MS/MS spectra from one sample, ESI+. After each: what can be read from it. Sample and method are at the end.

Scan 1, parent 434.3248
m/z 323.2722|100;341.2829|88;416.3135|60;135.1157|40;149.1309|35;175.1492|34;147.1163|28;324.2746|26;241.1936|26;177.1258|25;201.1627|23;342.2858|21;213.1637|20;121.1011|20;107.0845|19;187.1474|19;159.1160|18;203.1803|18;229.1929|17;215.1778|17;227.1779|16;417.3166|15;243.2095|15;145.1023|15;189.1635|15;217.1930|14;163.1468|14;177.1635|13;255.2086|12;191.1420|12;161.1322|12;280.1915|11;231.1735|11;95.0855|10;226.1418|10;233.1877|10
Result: Formula C26H43NO4, ion [M+H]+. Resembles Glycolithocholic acid (C1CC2CC(O)CCC2(C)C2CCC3(C)C(C(C)CCC(=O)NCC(=O)O)CCC3C12) but not peak for peak; possibly an isomer. Belongs to Lipids and lipid-like molecules / Steroids and steroid derivatives. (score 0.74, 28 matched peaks). Retention 8.3 min.

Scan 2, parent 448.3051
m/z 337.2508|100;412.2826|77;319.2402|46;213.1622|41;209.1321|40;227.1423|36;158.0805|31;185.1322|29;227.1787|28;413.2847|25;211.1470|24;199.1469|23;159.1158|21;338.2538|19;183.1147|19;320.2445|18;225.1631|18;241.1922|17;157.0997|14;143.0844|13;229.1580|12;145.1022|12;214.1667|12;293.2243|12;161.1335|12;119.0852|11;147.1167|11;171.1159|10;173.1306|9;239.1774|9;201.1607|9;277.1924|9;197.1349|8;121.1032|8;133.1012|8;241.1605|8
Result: The ion is C26H42NO5+. Class: Steroids and steroid derivatives. Estimated probability 1.00. Retention 6.2 min.

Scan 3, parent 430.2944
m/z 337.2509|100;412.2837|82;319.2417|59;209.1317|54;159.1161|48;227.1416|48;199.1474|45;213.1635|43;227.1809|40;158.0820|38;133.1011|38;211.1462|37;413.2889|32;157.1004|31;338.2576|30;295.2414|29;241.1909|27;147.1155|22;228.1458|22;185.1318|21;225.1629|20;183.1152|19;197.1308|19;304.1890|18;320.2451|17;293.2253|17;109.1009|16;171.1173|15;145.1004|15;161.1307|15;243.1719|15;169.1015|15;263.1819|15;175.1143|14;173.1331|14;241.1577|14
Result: The ion is C26H40NO4+. Estimated probability 1.00. Retention 6.2 min.

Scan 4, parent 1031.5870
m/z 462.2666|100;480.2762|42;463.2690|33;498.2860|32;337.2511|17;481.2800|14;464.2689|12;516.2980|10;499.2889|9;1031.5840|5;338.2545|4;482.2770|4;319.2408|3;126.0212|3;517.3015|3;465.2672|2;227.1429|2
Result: The ion is C52H91N2O14S2+. Class: Steroids and steroid derivatives. Estimated probability 1.00. Retention 5.9 min.

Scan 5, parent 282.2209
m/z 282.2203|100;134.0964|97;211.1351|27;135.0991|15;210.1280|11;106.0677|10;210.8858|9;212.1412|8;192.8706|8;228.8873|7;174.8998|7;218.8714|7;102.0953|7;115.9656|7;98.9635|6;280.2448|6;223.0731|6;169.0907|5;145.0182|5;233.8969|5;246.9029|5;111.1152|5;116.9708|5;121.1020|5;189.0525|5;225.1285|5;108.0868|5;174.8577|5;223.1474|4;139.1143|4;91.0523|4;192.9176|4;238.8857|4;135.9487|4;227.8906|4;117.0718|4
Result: Likely formula C20H27N ([M+H]+, ion C20H28N+). Class: Benzene and substituted derivatives. Estimated probability 0.94. Retention 11.5 min.

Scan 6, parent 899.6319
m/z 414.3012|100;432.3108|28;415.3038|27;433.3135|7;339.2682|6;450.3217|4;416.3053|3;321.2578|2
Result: Assigned ions: 432.3108 C26H42NO4+, 339.2682 C24H35O+. The ion is C52H87N2O10+. Class: Steroids and steroid derivatives. Estimated probability 1.00. Retention 7.0 min.
Chance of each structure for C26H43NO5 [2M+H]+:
- Glycoursodeoxycholic acid, CC(CCC(=O)NCC(=O)O)C1CCC2C3C(O)CC4CC(O)CCC4(C)C3CCC12C 30%
- glycodeoxycholic acid, CC(CCC(=O)NCC(=O)O)C1CCC2C3CCC4CC(O)CCC4(C)C3CC(O)C12C 6%
- Glycohyodeoxycholic acid, CC(CCC(=O)NCC(=O)O)C1CCC2C3CC(O)C4CC(O)CCC4(C)C3CCC12C 5%
- other 59%

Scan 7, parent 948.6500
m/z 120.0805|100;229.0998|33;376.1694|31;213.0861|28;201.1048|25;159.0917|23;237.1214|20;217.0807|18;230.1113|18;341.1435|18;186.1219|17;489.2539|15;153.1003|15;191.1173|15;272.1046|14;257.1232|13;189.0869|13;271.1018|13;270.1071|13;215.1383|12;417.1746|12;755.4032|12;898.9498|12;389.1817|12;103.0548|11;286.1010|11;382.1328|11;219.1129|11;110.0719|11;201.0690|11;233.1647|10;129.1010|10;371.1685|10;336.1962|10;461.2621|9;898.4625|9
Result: The ion is C52H90N3O12+. Another ion of the same compound would help confirm this. Estimated probability 0.98. Retention 6.3 min.

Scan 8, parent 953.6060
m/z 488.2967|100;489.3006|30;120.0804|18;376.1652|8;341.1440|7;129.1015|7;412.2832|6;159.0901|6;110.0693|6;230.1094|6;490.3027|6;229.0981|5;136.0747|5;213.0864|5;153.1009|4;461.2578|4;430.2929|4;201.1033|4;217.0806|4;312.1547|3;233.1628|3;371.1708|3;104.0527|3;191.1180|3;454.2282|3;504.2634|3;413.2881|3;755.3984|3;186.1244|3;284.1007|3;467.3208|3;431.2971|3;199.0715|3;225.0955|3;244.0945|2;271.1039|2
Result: The ion is C52H86N2NaO12+. Class: Steroids and steroid derivatives. Estimated probability 0.99. Retention 6.3 min.

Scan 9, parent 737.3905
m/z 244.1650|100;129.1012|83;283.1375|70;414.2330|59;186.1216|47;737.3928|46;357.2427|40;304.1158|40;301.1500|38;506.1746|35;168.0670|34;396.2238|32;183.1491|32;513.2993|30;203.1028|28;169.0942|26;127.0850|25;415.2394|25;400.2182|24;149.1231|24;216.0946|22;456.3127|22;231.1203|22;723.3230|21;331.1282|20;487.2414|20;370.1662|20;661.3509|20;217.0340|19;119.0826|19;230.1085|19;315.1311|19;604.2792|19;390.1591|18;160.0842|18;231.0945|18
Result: Ion C41H50FN8O4+; neutral C41H49FN8O4, RDBE 21; structure open. Retention 3.5 min.

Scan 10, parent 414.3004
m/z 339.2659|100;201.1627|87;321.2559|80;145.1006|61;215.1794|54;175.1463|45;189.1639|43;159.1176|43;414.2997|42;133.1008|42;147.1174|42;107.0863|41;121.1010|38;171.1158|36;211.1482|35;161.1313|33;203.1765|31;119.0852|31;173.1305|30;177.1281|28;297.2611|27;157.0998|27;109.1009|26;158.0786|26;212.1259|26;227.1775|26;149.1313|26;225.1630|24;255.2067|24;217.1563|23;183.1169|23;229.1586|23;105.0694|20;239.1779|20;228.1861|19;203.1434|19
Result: Fragment formulas: 339.2659 C24H35O+, 201.1627 C15H21+. The ion is C26H40NO3+. Class: Steroids and steroid derivatives. May be an in-source fragment. Estimated probability 0.98. May be an in-source fragment of scan 6. Retention 7.0 min.

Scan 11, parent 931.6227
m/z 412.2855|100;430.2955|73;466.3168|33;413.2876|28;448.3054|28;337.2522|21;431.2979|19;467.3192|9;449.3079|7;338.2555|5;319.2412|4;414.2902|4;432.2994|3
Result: Fragment formulas: 448.3054 C26H42NO5+, 430.2955 C26H40NO4+, 337.2522 C24H33O+, 319.2412 C24H31+. The ion is C52H87N2O12+. Class: Steroids and steroid derivatives. Estimated probability 1.00. Retention 6.2 min.
Chance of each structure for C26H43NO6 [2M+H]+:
- glycocholic acid, CC(CCC(=O)NCC(=O)O)C1CCC2C3C(O)CC4CC(O)CCC4(C)C3CC(O)C12C 30%
- other 70%

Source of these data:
Organism: Homo sapiens
Instrument: maXis
Material: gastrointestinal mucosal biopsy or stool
Method: aqueous extract, maXis
Data set: Human dataset
